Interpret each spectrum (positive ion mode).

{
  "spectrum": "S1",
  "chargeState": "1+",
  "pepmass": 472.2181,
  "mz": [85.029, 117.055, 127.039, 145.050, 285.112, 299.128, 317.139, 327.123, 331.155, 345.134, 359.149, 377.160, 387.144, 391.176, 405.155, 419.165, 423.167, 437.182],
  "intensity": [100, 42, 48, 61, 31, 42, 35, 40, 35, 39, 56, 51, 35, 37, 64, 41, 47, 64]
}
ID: Ion C22H34NO10+, likely [M+NH4]+ of C22H30O10; structure open. Elutes at 397 s.
Annotated peaks: m/z 85.029 C4H5O2+; m/z 117.055 C5H9O3+; m/z 127.039 C6H7O3+; m/z 145.050 C6H9O4+; m/z 327.123 C19H19O5+ (C3H15NO5 lost); m/z 331.155 C19H23O5+ (C3H11NO5 lost); m/z 345.134 C19H21O6+ (C3H13NO4 lost); m/z 359.149 C20H23O6+ (C2H11NO4 lost); m/z 377.160 C20H25O7+ (C2H9NO3 lost); m/z 387.144 C21H23O7+ (CH11NO3 lost); m/z 391.176 C21H27O7+ (CH7NO3 lost); m/z 405.155 C21H25O8+ (CH9NO2 lost); m/z 437.182 C22H29O9+ (H2O + NH3 lost)

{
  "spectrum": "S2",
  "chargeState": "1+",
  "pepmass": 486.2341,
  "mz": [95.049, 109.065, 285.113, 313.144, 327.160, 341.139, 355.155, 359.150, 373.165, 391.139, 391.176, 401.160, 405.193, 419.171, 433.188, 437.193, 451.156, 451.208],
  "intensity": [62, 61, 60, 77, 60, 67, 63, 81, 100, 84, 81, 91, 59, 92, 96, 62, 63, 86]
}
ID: Ion C23H36NO10+, likely [M+NH4]+ of C23H32O10; structure open. Elutes at 398 s.
Annotated peaks: m/z 95.049 C6H7O+; m/z 109.065 C7H9O+; m/z 327.160 C20H23O4+ (C3H13NO6 lost); m/z 341.139 C20H21O5+ (C3H15NO5 lost); m/z 355.155 C21H23O5+ (C2H13NO5 lost); m/z 359.150 C20H23O6+ (C3H13NO4 lost); m/z 373.165 C21H25O6+ (C2H11NO4 lost); m/z 391.139 C20H23O8+ (C3H13NO2 lost); m/z 391.176 C21H27O7+ (C2H9NO3 lost); m/z 401.160 C22H25O7+ (CH11NO3 lost); m/z 419.171 C22H27O8+ (CH9NO2 lost)

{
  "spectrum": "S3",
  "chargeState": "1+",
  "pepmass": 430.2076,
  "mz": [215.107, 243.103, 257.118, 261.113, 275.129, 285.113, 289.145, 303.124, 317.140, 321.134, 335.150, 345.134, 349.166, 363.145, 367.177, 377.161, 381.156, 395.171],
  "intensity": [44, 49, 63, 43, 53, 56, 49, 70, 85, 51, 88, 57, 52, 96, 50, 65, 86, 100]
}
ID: Ion C20H32NO9+, likely [M+NH4]+ of C20H28O9; structure open. Elutes at 399 s.
Annotated peaks: m/z 215.107 C14H15O2+; m/z 285.113 C17H17O4+ (C3H15NO5 lost); m/z 289.145 C17H21O4+ (C3H11NO5 lost); m/z 321.134 C17H21O6+ (C3H11NO3 lost); m/z 345.134 C19H21O6+ (CH11NO3 lost); m/z 363.145 C19H23O7+ (CH9NO2 lost); m/z 377.161 C20H25O7+ (2 H2O + NH3 lost); m/z 395.171 C20H27O8+ (H2O + NH3 lost)

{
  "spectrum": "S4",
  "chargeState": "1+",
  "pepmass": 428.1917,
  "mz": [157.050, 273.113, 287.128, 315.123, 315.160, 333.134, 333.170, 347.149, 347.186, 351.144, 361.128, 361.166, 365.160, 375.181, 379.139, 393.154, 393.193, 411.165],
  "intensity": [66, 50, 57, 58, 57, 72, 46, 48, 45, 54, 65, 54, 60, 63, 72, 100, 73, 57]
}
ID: Ion C20H30NO9+, likely [M+NH4]+ of C20H26O9; structure open. Elutes at 399 s.
Annotated peaks: m/z 157.050 C7H9O4+; m/z 287.128 C17H19O4+ (C3H11NO5 lost); m/z 315.123 C18H19O5+ (C2H11NO4 lost); m/z 315.160 C19H23O4+ (CH7NO5 lost); m/z 333.134 C18H21O6+ (C2H9NO3 lost); m/z 333.170 C19H25O5+ (CH5NO4 lost); m/z 347.149 C19H23O6+ (CH7NO3 lost); m/z 351.144 C18H23O7+ (C2H7NO2 lost); m/z 361.128 C19H21O7+ (CH9NO2 lost); m/z 365.160 C19H25O7+ (CH5NO2 lost); m/z 379.139 C19H23O8+ (CH7NO lost); m/z 393.154 C20H25O8+ (H2O + NH3 lost); m/z 411.165 C20H27O9+ (NH3 lost)

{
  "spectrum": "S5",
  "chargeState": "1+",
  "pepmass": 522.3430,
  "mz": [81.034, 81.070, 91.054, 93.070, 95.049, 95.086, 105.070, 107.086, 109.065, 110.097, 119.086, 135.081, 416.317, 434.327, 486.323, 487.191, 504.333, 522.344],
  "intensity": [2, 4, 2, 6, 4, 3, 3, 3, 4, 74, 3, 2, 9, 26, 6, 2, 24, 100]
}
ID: Ion formula C29H48NO7+; adduct and structure open. Elutes at 400 s.
Annotated peaks: m/z 81.070 C6H9+; m/z 93.070 C7H9+; m/z 95.049 C6H7O+; m/z 109.065 C7H9O+; m/z 110.097 C7H12N+; m/z 416.317 C26H42NO3+ (C3H6O4 lost); m/z 434.327 C26H44NO4+ (C3H4O3 lost); m/z 486.323 C29H44NO5+ (2 H2O lost); m/z 504.333 C29H46NO6+ (H2O lost); m/z 522.344 C29H48NO7+ (precursor)

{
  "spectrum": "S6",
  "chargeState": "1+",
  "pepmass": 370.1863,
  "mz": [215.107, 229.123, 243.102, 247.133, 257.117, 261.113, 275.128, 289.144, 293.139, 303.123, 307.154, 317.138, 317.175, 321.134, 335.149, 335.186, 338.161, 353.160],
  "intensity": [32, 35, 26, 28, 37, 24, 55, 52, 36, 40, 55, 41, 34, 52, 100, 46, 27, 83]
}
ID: Ion formula C18H28NO7+; adduct and structure open. Elutes at 400 s.
Annotated peaks: m/z 229.123 C15H17O2+ (C3H11NO5 lost); m/z 243.102 C15H15O3+ (C3H13NO4 lost); m/z 247.133 C15H19O3+ (C3H9NO4 lost); m/z 257.117 C16H17O3+ (C2H11NO4 lost); m/z 261.113 C15H17O4+ (C3H11NO3 lost); m/z 275.128 C16H19O4+ (C2H9NO3 lost); m/z 289.144 C17H21O4+ (CH7NO3 lost); m/z 293.139 C16H21O5+ (C2H7NO2 lost); m/z 303.123 C17H19O5+ (CH9NO2 lost); m/z 307.154 C17H23O5+ (CH5NO2 lost); m/z 317.138 C18H21O5+ (2 H2O + NH3 lost); m/z 321.134 C17H21O6+ (CH7NO lost); m/z 335.149 C18H23O6+ (H2O + NH3 lost); m/z 338.161 C17H24NO6+ (CH4O lost); m/z 353.160 C18H25O7+ (NH3 lost)

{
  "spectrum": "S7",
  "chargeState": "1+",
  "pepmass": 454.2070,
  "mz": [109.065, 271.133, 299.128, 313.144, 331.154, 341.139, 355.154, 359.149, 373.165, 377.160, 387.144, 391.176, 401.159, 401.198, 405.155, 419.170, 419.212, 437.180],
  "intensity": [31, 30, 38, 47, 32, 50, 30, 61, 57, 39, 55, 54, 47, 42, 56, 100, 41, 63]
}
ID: Ion C22H32NO9+, likely [M+NH4]+ of C22H28O9; structure open. Elutes at 401 s.
Annotated peaks: m/z 109.065 C7H9O+; m/z 271.133 C17H19O3+ (C5H13NO6 lost); m/z 313.144 C19H21O4+ (C3H11NO5 lost); m/z 331.154 C19H23O5+ (C3H9NO4 lost); m/z 341.139 C20H21O5+ (C2H11NO4 lost); m/z 355.154 C21H23O5+ (CH9NO4 lost); m/z 359.149 C20H23O6+ (C2H9NO3 lost); m/z 373.165 C21H25O6+ (CH7NO3 lost); m/z 377.160 C20H25O7+ (C2H7NO2 lost); m/z 387.144 C21H23O7+ (CH9NO2 lost); m/z 391.176 C21H27O7+ (CH5NO2 lost); m/z 401.159 C22H25O7+ (2 H2O + NH3 lost); m/z 405.155 C21H25O8+ (CH7NO lost); m/z 419.170 C22H27O8+ (H2O + NH3 lost); m/z 437.180 C22H29O9+ (NH3 lost)

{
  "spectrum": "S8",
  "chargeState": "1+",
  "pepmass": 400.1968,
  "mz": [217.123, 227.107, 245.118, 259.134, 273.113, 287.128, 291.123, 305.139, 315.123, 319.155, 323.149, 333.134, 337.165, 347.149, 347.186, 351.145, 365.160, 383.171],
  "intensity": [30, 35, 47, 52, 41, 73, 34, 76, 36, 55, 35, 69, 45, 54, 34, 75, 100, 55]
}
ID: Ion C19H30NO8+, likely [M+NH4]+ of C19H26O8; structure open. Elutes at 402 s.
Annotated peaks: m/z 217.123 C14H17O2+ (C5H13NO6 lost); m/z 259.134 C16H19O3+ (C3H11NO5 lost); m/z 273.113 C16H17O4+ (C3H13NO4 lost); m/z 287.128 C17H19O4+ (C2H11NO4 lost); m/z 291.123 C16H19O5+ (C3H11NO3 lost); m/z 305.139 C17H21O5+ (C2H9NO3 lost); m/z 315.123 C18H19O5+ (CH11NO3 lost); m/z 319.155 C18H23O5+ (CH7NO3 lost); m/z 323.149 C17H23O6+ (C2H7NO2 lost); m/z 333.134 C18H21O6+ (CH9NO2 lost); m/z 337.165 C18H25O6+ (CH5NO2 lost); m/z 347.149 C19H23O6+ (2 H2O + NH3 lost); m/z 351.145 C18H23O7+ (CH7NO lost); m/z 365.160 C19H25O7+ (H2O + NH3 lost); m/z 383.171 C19H27O8+ (NH3 lost)

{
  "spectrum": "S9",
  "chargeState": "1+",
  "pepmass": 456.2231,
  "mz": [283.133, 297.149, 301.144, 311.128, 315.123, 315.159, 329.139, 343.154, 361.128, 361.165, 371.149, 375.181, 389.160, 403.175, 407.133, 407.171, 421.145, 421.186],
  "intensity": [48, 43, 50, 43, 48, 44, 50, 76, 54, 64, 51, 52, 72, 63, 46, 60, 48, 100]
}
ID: Ion C22H34NO9+, likely [M+NH4]+ of C22H30O9; structure open. Elutes at 402 s.
Annotated peaks: m/z 297.149 C19H21O3+ (C3H13NO6 lost); m/z 311.128 C19H19O4+ (C3H15NO5 lost); m/z 315.159 C19H23O4+ (C3H11NO5 lost); m/z 329.139 C19H21O5+ (C3H13NO4 lost); m/z 343.154 C20H23O5+ (C2H11NO4 lost); m/z 361.128 C19H21O7+ (C3H13NO2 lost); m/z 361.165 C20H25O6+ (C2H9NO3 lost); m/z 371.149 C21H23O6+ (CH11NO3 lost); m/z 375.181 C21H27O6+ (CH7NO3 lost); m/z 389.160 C21H25O7+ (CH9NO2 lost); m/z 403.175 C22H27O7+ (2 H2O + NH3 lost); m/z 407.171 C21H27O8+ (CH7NO lost); m/z 421.186 C22H29O8+ (H2O + NH3 lost)

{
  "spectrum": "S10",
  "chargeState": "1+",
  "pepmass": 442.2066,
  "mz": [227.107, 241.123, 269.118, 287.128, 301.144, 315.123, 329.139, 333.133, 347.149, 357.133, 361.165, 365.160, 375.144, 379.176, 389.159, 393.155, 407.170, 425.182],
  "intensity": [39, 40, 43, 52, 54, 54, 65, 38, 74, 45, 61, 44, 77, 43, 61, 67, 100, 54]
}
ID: Ion C21H32NO9+, likely [M+NH4]+ of C21H28O9; structure open. Elutes at 403 s.
Annotated peaks: m/z 227.107 C15H15O2+; m/z 241.123 C16H17O2+; m/z 301.144 C18H21O4+ (C3H11NO5 lost); m/z 315.123 C18H19O5+ (C3H13NO4 lost); m/z 329.139 C19H21O5+ (C2H11NO4 lost); m/z 333.133 C18H21O6+ (C3H11NO3 lost); m/z 347.149 C19H23O6+ (C2H9NO3 lost); m/z 357.133 C20H21O6+ (CH11NO3 lost); m/z 361.165 C20H25O6+ (CH7NO3 lost); m/z 365.160 C19H25O7+ (C2H7NO2 lost); m/z 375.144 C20H23O7+ (CH9NO2 lost); m/z 379.176 C20H27O7+ (CH5NO2 lost); m/z 389.159 C21H25O7+ (2 H2O + NH3 lost); m/z 393.155 C20H25O8+ (CH7NO lost); m/z 407.170 C21H27O8+ (H2O + NH3 lost); m/z 425.182 C21H29O9+ (NH3 lost)

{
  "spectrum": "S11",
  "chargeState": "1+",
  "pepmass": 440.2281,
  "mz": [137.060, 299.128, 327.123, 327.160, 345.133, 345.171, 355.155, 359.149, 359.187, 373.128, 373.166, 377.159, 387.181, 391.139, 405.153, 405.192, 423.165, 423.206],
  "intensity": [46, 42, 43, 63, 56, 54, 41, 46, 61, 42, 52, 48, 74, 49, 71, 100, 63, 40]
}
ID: Ion C22H34NO8+, likely [M+NH4]+ of C22H30O8; structure open. Elutes at 404 s.
Annotated peaks: m/z 137.060 C8H9O2+; m/z 327.123 C19H19O5+ (C3H15NO3 lost); m/z 327.160 C20H23O4+ (C2H11NO4 lost); m/z 345.133 C19H21O6+ (C3H13NO2 lost); m/z 345.171 C20H25O5+ (C2H9NO3 lost); m/z 355.155 C21H23O5+ (CH11NO3 lost); m/z 359.149 C20H23O6+ (C2H11NO2 lost); m/z 359.187 C21H27O5+ (CH7NO3 lost); m/z 373.166 C21H25O6+ (CH9NO2 lost); m/z 377.159 C20H25O7+ (C2H9NO lost); m/z 387.181 C22H27O6+ (2 H2O + NH3 lost); m/z 405.192 C22H29O7+ (H2O + NH3 lost)

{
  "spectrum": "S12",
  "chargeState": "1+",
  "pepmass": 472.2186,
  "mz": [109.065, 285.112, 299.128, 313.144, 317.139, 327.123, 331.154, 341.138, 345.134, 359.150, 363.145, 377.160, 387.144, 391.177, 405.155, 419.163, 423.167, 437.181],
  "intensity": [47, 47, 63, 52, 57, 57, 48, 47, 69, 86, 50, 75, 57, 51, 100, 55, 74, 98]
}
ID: Ion C22H34NO10+, likely [M+NH4]+ of C22H30O10; structure open. Elutes at 404 s.
Annotated peaks: m/z 109.065 C7H9O+; m/z 313.144 C19H21O4+ (C3H13NO6 lost); m/z 327.123 C19H19O5+ (C3H15NO5 lost); m/z 331.154 C19H23O5+ (C3H11NO5 lost); m/z 341.138 C20H21O5+ (C2H13NO5 lost); m/z 345.134 C19H21O6+ (C3H13NO4 lost); m/z 359.150 C20H23O6+ (C2H11NO4 lost); m/z 363.145 C19H23O7+ (C3H11NO3 lost); m/z 377.160 C20H25O7+ (C2H9NO3 lost); m/z 387.144 C21H23O7+ (CH11NO3 lost); m/z 391.177 C21H27O7+ (CH7NO3 lost); m/z 405.155 C21H25O8+ (CH9NO2 lost); m/z 423.167 C21H27O9+ (CH7NO lost); m/z 437.181 C22H29O9+ (H2O + NH3 lost)

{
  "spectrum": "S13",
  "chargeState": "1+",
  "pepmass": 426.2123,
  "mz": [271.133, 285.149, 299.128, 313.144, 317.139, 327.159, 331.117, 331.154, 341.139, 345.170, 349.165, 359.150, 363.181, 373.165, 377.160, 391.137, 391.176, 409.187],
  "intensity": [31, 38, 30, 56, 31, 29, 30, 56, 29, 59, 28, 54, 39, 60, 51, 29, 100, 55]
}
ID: Ion C21H32NO8+, likely [M+NH4]+ of C21H28O8; structure open. Elutes at 404 s.
Annotated peaks: m/z 285.149 C18H21O3+ (C3H11NO5 lost); m/z 299.128 C18H19O4+ (C3H13NO4 lost); m/z 313.144 C19H21O4+ (C2H11NO4 lost); m/z 317.139 C18H21O5+ (C3H11NO3 lost); m/z 327.159 C20H23O4+ (CH9NO4 lost); m/z 331.117 C18H19O6+ (C3H13NO2 lost); m/z 331.154 C19H23O5+ (C2H9NO3 lost); m/z 341.139 C20H21O5+ (CH11NO3 lost); m/z 345.170 C20H25O5+ (CH7NO3 lost); m/z 349.165 C19H25O6+ (C2H7NO2 lost); m/z 359.150 C20H23O6+ (CH9NO2 lost); m/z 363.181 C20H27O6+ (CH5NO2 lost); m/z 373.165 C21H25O6+ (2 H2O + NH3 lost); m/z 377.160 C20H25O7+ (CH7NO lost); m/z 391.176 C21H27O7+ (H2O + NH3 lost); m/z 409.187 C21H29O8+ (NH3 lost)

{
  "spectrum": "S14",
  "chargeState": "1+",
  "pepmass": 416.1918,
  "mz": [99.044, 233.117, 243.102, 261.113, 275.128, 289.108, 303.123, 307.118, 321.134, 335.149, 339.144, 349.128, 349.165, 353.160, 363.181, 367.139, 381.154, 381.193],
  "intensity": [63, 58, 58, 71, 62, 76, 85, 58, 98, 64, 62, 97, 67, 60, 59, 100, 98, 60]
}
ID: Ion C19H30NO9+, likely [M+NH4]+ of C19H26O9; structure open. Elutes at 405 s.
Annotated peaks: m/z 99.044 C5H7O2+; m/z 233.117 C14H17O3+ (C5H13NO6 lost); m/z 275.128 C16H19O4+ (C3H11NO5 lost); m/z 289.108 C16H17O5+ (C3H13NO4 lost); m/z 303.123 C17H19O5+ (C2H11NO4 lost); m/z 307.118 C16H19O6+ (C3H11NO3 lost); m/z 321.134 C17H21O6+ (C2H9NO3 lost); m/z 335.149 C18H23O6+ (CH7NO3 lost); m/z 339.144 C17H23O7+ (C2H7NO2 lost); m/z 349.128 C18H21O7+ (CH9NO2 lost); m/z 353.160 C18H25O7+ (CH5NO2 lost); m/z 367.139 C18H23O8+ (CH7NO lost); m/z 381.154 C19H25O8+ (H2O + NH3 lost)

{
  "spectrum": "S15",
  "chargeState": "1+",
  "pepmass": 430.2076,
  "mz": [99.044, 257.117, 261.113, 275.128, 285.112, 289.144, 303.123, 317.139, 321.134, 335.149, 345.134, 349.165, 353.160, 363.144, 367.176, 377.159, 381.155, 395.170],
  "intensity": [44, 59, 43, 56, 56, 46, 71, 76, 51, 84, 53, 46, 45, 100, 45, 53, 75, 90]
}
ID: Ion C20H32NO9+, likely [M+NH4]+ of C20H28O9; structure open. Elutes at 405 s.
Annotated peaks: m/z 99.044 C5H7O2+; m/z 285.112 C17H17O4+ (C3H15NO5 lost); m/z 289.144 C17H21O4+ (C3H11NO5 lost); m/z 303.123 C17H19O5+ (C3H13NO4 lost); m/z 317.139 C18H21O5+ (C2H11NO4 lost); m/z 321.134 C17H21O6+ (C3H11NO3 lost); m/z 335.149 C18H23O6+ (C2H9NO3 lost); m/z 345.134 C19H21O6+ (CH11NO3 lost); m/z 349.165 C19H25O6+ (CH7NO3 lost); m/z 353.160 C18H25O7+ (C2H7NO2 lost); m/z 363.144 C19H23O7+ (CH9NO2 lost); m/z 367.176 C19H27O7+ (CH5NO2 lost); m/z 377.159 C20H25O7+ (2 H2O + NH3 lost); m/z 381.155 C19H25O8+ (CH7NO lost); m/z 395.170 C20H27O8+ (H2O + NH3 lost)

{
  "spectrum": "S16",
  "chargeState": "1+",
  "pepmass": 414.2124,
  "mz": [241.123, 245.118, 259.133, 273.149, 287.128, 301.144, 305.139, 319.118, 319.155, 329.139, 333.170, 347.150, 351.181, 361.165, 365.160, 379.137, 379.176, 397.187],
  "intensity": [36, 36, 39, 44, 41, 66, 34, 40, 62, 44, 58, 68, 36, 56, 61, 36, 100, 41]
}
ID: Ion C20H32NO8+, likely [M+NH4]+ of C20H28O8; structure open. Elutes at 406 s.
Annotated peaks: m/z 273.149 C17H21O3+ (C3H11NO5 lost); m/z 287.128 C17H19O4+ (C3H13NO4 lost); m/z 301.144 C18H21O4+ (C2H11NO4 lost); m/z 305.139 C17H21O5+ (C3H11NO3 lost); m/z 319.118 C17H19O6+ (C3H13NO2 lost); m/z 319.155 C18H23O5+ (C2H9NO3 lost); m/z 329.139 C19H21O5+ (CH11NO3 lost); m/z 333.170 C19H25O5+ (CH7NO3 lost); m/z 347.150 C19H23O6+ (CH9NO2 lost); m/z 351.181 C19H27O6+ (CH5NO2 lost); m/z 361.165 C20H25O6+ (2 H2O + NH3 lost); m/z 365.160 C19H25O7+ (CH7NO lost); m/z 379.176 C20H27O7+ (H2O + NH3 lost); m/z 397.187 C20H29O8+ (NH3 lost)

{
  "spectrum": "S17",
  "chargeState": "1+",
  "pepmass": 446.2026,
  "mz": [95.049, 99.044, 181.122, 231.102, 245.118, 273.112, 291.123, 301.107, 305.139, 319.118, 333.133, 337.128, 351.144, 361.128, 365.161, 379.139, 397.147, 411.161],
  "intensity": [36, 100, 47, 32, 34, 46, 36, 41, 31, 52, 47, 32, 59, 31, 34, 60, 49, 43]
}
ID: Ion C20H32NO10+, likely [M+NH4]+ of C20H28O10; structure open. Elutes at 406 s.
Annotated peaks: m/z 95.049 C6H7O+; m/z 99.044 C5H7O2+; m/z 181.122 C11H17O2+; m/z 231.102 C14H15O3+; m/z 245.118 C15H17O3+; m/z 301.107 C17H17O5+ (C3H15NO5 lost); m/z 305.139 C17H21O5+ (C3H11NO5 lost); m/z 319.118 C17H19O6+ (C3H13NO4 lost); m/z 333.133 C18H21O6+ (C2H11NO4 lost); m/z 337.128 C17H21O7+ (C3H11NO3 lost); m/z 351.144 C18H23O7+ (C2H9NO3 lost); m/z 361.128 C19H21O7+ (CH11NO3 lost); m/z 365.161 C19H25O7+ (CH7NO3 lost); m/z 379.139 C19H23O8+ (CH9NO2 lost)

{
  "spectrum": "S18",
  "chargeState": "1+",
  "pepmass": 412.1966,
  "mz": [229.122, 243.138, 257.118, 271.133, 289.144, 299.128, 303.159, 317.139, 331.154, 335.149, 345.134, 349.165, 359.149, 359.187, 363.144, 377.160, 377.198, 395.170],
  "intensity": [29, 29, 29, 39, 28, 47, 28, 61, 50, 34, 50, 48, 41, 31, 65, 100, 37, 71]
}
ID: Ion C20H30NO8+, likely [M+NH4]+ of C20H26O8; structure open. Elutes at 408 s.
Annotated peaks: m/z 229.122 C15H17O2+ (C5H13NO6 lost); m/z 243.138 C16H19O2+ (C4H11NO6 lost); m/z 271.133 C17H19O3+ (C3H11NO5 lost); m/z 289.144 C17H21O4+ (C3H9NO4 lost); m/z 299.128 C18H19O4+ (C2H11NO4 lost); m/z 303.159 C18H23O4+ (C2H7NO4 lost); m/z 317.139 C18H21O5+ (C2H9NO3 lost); m/z 331.154 C19H23O5+ (CH7NO3 lost); m/z 335.149 C18H23O6+ (C2H7NO2 lost); m/z 345.134 C19H21O6+ (CH9NO2 lost); m/z 349.165 C19H25O6+ (CH5NO2 lost); m/z 359.149 C20H23O6+ (2 H2O + NH3 lost); m/z 363.144 C19H23O7+ (CH7NO lost); m/z 377.160 C20H25O7+ (H2O + NH3 lost); m/z 395.170 C20H27O8+ (NH3 lost)

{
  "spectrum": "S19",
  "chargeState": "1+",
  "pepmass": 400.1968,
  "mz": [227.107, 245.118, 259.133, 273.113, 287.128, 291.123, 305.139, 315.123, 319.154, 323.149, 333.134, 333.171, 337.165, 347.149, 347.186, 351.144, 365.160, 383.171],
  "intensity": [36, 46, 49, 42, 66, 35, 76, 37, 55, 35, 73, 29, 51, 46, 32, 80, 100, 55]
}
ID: Ion C19H30NO8+, likely [M+NH4]+ of C19H26O8; structure open. Elutes at 408 s.
Annotated peaks: m/z 259.133 C16H19O3+ (C3H11NO5 lost); m/z 273.113 C16H17O4+ (C3H13NO4 lost); m/z 287.128 C17H19O4+ (C2H11NO4 lost); m/z 291.123 C16H19O5+ (C3H11NO3 lost); m/z 305.139 C17H21O5+ (C2H9NO3 lost); m/z 315.123 C18H19O5+ (CH11NO3 lost); m/z 319.154 C18H23O5+ (CH7NO3 lost); m/z 323.149 C17H23O6+ (C2H7NO2 lost); m/z 333.134 C18H21O6+ (CH9NO2 lost); m/z 337.165 C18H25O6+ (CH5NO2 lost); m/z 347.149 C19H23O6+ (2 H2O + NH3 lost); m/z 351.144 C18H23O7+ (CH7NO lost); m/z 365.160 C19H25O7+ (H2O + NH3 lost); m/z 383.171 C19H27O8+ (NH3 lost)

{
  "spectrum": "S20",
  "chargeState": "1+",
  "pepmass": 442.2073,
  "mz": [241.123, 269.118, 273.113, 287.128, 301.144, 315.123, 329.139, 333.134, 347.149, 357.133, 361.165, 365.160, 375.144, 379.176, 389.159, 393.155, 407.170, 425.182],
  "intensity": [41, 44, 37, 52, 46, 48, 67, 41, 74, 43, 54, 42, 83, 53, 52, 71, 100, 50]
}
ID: Ion C21H32NO9+, likely [M+NH4]+ of C21H28O9; structure open. Elutes at 409 s.
Annotated peaks: m/z 241.123 C16H17O2+; m/z 301.144 C18H21O4+ (C3H11NO5 lost); m/z 315.123 C18H19O5+ (C3H13NO4 lost); m/z 329.139 C19H21O5+ (C2H11NO4 lost); m/z 333.134 C18H21O6+ (C3H11NO3 lost); m/z 347.149 C19H23O6+ (C2H9NO3 lost); m/z 357.133 C20H21O6+ (CH11NO3 lost); m/z 361.165 C20H25O6+ (CH7NO3 lost); m/z 365.160 C19H25O7+ (C2H7NO2 lost); m/z 375.144 C20H23O7+ (CH9NO2 lost); m/z 379.176 C20H27O7+ (CH5NO2 lost); m/z 389.159 C21H25O7+ (2 H2O + NH3 lost); m/z 393.155 C20H25O8+ (CH7NO lost); m/z 407.170 C21H27O8+ (H2O + NH3 lost); m/z 425.182 C21H29O9+ (NH3 lost)

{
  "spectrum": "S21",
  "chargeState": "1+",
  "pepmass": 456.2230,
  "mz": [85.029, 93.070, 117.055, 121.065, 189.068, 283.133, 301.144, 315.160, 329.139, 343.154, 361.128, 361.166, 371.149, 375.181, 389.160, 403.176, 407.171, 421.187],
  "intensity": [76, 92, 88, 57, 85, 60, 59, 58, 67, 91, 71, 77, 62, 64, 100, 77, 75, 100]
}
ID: Ion C22H34NO9+, likely [M+NH4]+ of C22H30O9; structure open. Elutes at 409 s.
Annotated peaks: m/z 85.029 C4H5O2+; m/z 93.070 C7H9+; m/z 117.055 C5H9O3+; m/z 121.065 C8H9O+; m/z 315.160 C19H23O4+ (C3H11NO5 lost); m/z 329.139 C19H21O5+ (C3H13NO4 lost); m/z 343.154 C20H23O5+ (C2H11NO4 lost); m/z 361.128 C19H21O7+ (C3H13NO2 lost); m/z 361.166 C20H25O6+ (C2H9NO3 lost); m/z 371.149 C21H23O6+ (CH11NO3 lost); m/z 375.181 C21H27O6+ (CH7NO3 lost); m/z 389.160 C21H25O7+ (CH9NO2 lost); m/z 403.176 C22H27O7+ (2 H2O + NH3 lost); m/z 407.171 C21H27O8+ (CH7NO lost); m/z 421.187 C22H29O8+ (H2O + NH3 lost)

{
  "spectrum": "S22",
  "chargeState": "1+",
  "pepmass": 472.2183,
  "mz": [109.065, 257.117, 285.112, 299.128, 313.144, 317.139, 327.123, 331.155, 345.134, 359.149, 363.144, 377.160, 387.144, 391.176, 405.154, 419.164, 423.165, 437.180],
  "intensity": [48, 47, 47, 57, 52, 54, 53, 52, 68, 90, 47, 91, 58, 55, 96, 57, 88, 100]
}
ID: Ion C22H34NO10+, likely [M+NH4]+ of C22H30O10; structure open. Elutes at 410 s.
Annotated peaks: m/z 109.065 C7H9O+; m/z 257.117 C16H17O3+; m/z 313.144 C19H21O4+ (C3H13NO6 lost); m/z 327.123 C19H19O5+ (C3H15NO5 lost); m/z 331.155 C19H23O5+ (C3H11NO5 lost); m/z 345.134 C19H21O6+ (C3H13NO4 lost); m/z 359.149 C20H23O6+ (C2H11NO4 lost); m/z 363.144 C19H23O7+ (C3H11NO3 lost); m/z 377.160 C20H25O7+ (C2H9NO3 lost); m/z 387.144 C21H23O7+ (CH11NO3 lost); m/z 391.176 C21H27O7+ (CH7NO3 lost); m/z 405.154 C21H25O8+ (CH9NO2 lost); m/z 423.165 C21H27O9+ (CH7NO lost); m/z 437.180 C22H29O9+ (H2O + NH3 lost)

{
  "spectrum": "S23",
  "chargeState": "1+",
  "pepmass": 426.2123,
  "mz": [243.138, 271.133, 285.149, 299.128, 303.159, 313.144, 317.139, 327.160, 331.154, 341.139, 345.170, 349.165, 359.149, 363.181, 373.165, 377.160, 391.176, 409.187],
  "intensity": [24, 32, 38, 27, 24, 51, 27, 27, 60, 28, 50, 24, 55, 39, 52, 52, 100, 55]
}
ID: Ion C21H32NO8+, likely [M+NH4]+ of C21H28O8; structure open. Elutes at 410 s.
Annotated peaks: m/z 243.138 C16H19O2+ (C5H13NO6 lost); m/z 285.149 C18H21O3+ (C3H11NO5 lost); m/z 299.128 C18H19O4+ (C3H13NO4 lost); m/z 303.159 C18H23O4+ (C3H9NO4 lost); m/z 313.144 C19H21O4+ (C2H11NO4 lost); m/z 317.139 C18H21O5+ (C3H11NO3 lost); m/z 327.160 C20H23O4+ (CH9NO4 lost); m/z 331.154 C19H23O5+ (C2H9NO3 lost); m/z 341.139 C20H21O5+ (CH11NO3 lost); m/z 345.170 C20H25O5+ (CH7NO3 lost); m/z 349.165 C19H25O6+ (C2H7NO2 lost); m/z 359.149 C20H23O6+ (CH9NO2 lost); m/z 363.181 C20H27O6+ (CH5NO2 lost); m/z 373.165 C21H25O6+ (2 H2O + NH3 lost); m/z 377.160 C20H25O7+ (CH7NO lost); m/z 391.176 C21H27O7+ (H2O + NH3 lost); m/z 409.187 C21H29O8+ (NH3 lost)

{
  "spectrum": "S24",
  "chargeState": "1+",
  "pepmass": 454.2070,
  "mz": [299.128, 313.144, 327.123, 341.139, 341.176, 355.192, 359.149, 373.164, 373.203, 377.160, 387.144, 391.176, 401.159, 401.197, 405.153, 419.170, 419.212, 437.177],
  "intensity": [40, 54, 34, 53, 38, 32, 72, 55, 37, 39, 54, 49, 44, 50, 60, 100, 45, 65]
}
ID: Ion C22H32NO9+, likely [M+NH4]+ of C22H28O9; structure open. Elutes at 410 s.
Annotated peaks: m/z 313.144 C19H21O4+ (C3H11NO5 lost); m/z 327.123 C19H19O5+ (C3H13NO4 lost); m/z 341.139 C20H21O5+ (C2H11NO4 lost); m/z 341.176 C21H25O4+ (CH7NO5 lost); m/z 359.149 C20H23O6+ (C2H9NO3 lost); m/z 373.164 C21H25O6+ (CH7NO3 lost); m/z 377.160 C20H25O7+ (C2H7NO2 lost); m/z 387.144 C21H23O7+ (CH9NO2 lost); m/z 391.176 C21H27O7+ (CH5NO2 lost); m/z 419.170 C22H27O8+ (H2O + NH3 lost)

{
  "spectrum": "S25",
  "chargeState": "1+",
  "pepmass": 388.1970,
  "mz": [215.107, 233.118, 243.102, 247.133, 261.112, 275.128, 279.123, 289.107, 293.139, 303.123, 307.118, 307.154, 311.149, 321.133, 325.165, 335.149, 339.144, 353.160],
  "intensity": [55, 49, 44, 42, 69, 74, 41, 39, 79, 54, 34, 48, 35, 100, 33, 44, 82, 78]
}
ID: Ion formula C18H30NO8+; adduct and structure open. Elutes at 411 s.
Annotated peaks: m/z 243.102 C15H15O3+ (C3H15NO5 lost); m/z 247.133 C15H19O3+ (C3H11NO5 lost); m/z 261.112 C15H17O4+ (C3H13NO4 lost); m/z 275.128 C16H19O4+ (C2H11NO4 lost); m/z 279.123 C15H19O5+ (C3H11NO3 lost); m/z 289.107 C16H17O5+ (C2H13NO3 lost); m/z 293.139 C16H21O5+ (C2H9NO3 lost); m/z 303.123 C17H19O5+ (CH11NO3 lost); m/z 307.118 C16H19O6+ (C2H11NO2 lost); m/z 307.154 C17H23O5+ (CH7NO3 lost); m/z 311.149 C16H23O6+ (C2H7NO2 lost); m/z 321.133 C17H21O6+ (CH9NO2 lost); m/z 325.165 C17H25O6+ (CH5NO2 lost); m/z 335.149 C18H23O6+ (2 H2O + NH3 lost); m/z 339.144 C17H23O7+ (CH7NO lost); m/z 353.160 C18H25O7+ (H2O + NH3 lost)

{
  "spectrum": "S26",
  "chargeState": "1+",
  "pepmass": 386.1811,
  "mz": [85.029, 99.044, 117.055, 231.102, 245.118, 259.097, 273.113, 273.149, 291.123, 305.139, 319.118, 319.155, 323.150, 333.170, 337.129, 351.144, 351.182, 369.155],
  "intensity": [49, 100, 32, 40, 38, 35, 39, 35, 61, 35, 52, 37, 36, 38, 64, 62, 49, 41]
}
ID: Ion C18H28NO8+, likely [M+NH4]+ of C18H24O8; structure open. Elutes at 411 s.
Annotated peaks: m/z 85.029 C4H5O2+; m/z 99.044 C5H7O2+; m/z 117.055 C5H9O3+; m/z 245.118 C15H17O3+ (C3H11NO5 lost); m/z 259.097 C15H15O4+ (C3H13NO4 lost); m/z 273.113 C16H17O4+ (C2H11NO4 lost); m/z 273.149 C17H21O3+ (CH7NO5 lost); m/z 291.123 C16H19O5+ (C2H9NO3 lost); m/z 305.139 C17H21O5+ (CH7NO3 lost); m/z 319.118 C17H19O6+ (CH9NO2 lost); m/z 323.150 C17H23O6+ (CH5NO2 lost); m/z 337.129 C17H21O7+ (CH7NO lost); m/z 351.144 C18H23O7+ (H2O + NH3 lost); m/z 369.155 C18H25O8+ (NH3 lost)

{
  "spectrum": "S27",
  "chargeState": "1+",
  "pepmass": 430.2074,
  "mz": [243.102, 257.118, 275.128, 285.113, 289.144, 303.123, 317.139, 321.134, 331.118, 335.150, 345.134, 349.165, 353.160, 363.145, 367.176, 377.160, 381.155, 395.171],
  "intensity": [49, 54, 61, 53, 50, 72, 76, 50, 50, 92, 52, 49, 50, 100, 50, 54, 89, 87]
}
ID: Ion C20H32NO9+, likely [M+NH4]+ of C20H28O9; structure open. Elutes at 413 s.
Annotated peaks: m/z 285.113 C17H17O4+ (C3H15NO5 lost); m/z 289.144 C17H21O4+ (C3H11NO5 lost); m/z 303.123 C17H19O5+ (C3H13NO4 lost); m/z 317.139 C18H21O5+ (C2H11NO4 lost); m/z 321.134 C17H21O6+ (C3H11NO3 lost); m/z 331.118 C18H19O6+ (C2H13NO3 lost); m/z 335.150 C18H23O6+ (C2H9NO3 lost); m/z 345.134 C19H21O6+ (CH11NO3 lost); m/z 349.165 C19H25O6+ (CH7NO3 lost); m/z 353.160 C18H25O7+ (C2H7NO2 lost); m/z 363.145 C19H23O7+ (CH9NO2 lost); m/z 367.176 C19H27O7+ (CH5NO2 lost); m/z 377.160 C20H25O7+ (2 H2O + NH3 lost); m/z 381.155 C19H25O8+ (CH7NO lost); m/z 395.171 C20H27O8+ (H2O + NH3 lost)

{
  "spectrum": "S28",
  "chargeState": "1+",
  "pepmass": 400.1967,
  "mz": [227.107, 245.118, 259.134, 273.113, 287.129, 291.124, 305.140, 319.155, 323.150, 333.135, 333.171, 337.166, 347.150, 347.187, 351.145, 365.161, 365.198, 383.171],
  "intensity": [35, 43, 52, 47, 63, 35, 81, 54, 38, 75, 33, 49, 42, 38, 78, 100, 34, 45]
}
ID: Ion C19H30NO8+, likely [M+NH4]+ of C19H26O8; structure open. Elutes at 413 s.
Annotated peaks: m/z 259.134 C16H19O3+ (C3H11NO5 lost); m/z 273.113 C16H17O4+ (C3H13NO4 lost); m/z 287.129 C17H19O4+ (C2H11NO4 lost); m/z 291.124 C16H19O5+ (C3H11NO3 lost); m/z 305.140 C17H21O5+ (C2H9NO3 lost); m/z 323.150 C17H23O6+ (C2H7NO2 lost); m/z 333.135 C18H21O6+ (CH9NO2 lost); m/z 337.166 C18H25O6+ (CH5NO2 lost); m/z 347.150 C19H23O6+ (2 H2O + NH3 lost); m/z 351.145 C18H23O7+ (CH7NO lost); m/z 365.161 C19H25O7+ (H2O + NH3 lost); m/z 383.171 C19H27O8+ (NH3 lost)

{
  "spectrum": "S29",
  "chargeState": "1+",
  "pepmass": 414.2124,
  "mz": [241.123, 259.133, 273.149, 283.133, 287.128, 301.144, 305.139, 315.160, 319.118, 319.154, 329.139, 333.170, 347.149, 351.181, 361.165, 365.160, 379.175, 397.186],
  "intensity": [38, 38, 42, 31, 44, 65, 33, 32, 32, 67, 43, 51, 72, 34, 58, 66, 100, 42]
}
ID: Ion C20H32NO8+, likely [M+NH4]+ of C20H28O8; structure open. Elutes at 414 s.
Annotated peaks: m/z 273.149 C17H21O3+ (C3H11NO5 lost); m/z 283.133 C18H19O3+ (C2H13NO5 lost); m/z 287.128 C17H19O4+ (C3H13NO4 lost); m/z 301.144 C18H21O4+ (C2H11NO4 lost); m/z 305.139 C17H21O5+ (C3H11NO3 lost); m/z 315.160 C19H23O4+ (CH9NO4 lost); m/z 319.118 C17H19O6+ (C3H13NO2 lost); m/z 319.154 C18H23O5+ (C2H9NO3 lost); m/z 329.139 C19H21O5+ (CH11NO3 lost); m/z 333.170 C19H25O5+ (CH7NO3 lost); m/z 347.149 C19H23O6+ (CH9NO2 lost); m/z 351.181 C19H27O6+ (CH5NO2 lost); m/z 361.165 C20H25O6+ (2 H2O + NH3 lost); m/z 365.160 C19H25O7+ (CH7NO lost); m/z 379.175 C20H27O7+ (H2O + NH3 lost); m/z 397.186 C20H29O8+ (NH3 lost)

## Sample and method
Source given for the study: environmental samples
MS platform: Q Exactive
Preparation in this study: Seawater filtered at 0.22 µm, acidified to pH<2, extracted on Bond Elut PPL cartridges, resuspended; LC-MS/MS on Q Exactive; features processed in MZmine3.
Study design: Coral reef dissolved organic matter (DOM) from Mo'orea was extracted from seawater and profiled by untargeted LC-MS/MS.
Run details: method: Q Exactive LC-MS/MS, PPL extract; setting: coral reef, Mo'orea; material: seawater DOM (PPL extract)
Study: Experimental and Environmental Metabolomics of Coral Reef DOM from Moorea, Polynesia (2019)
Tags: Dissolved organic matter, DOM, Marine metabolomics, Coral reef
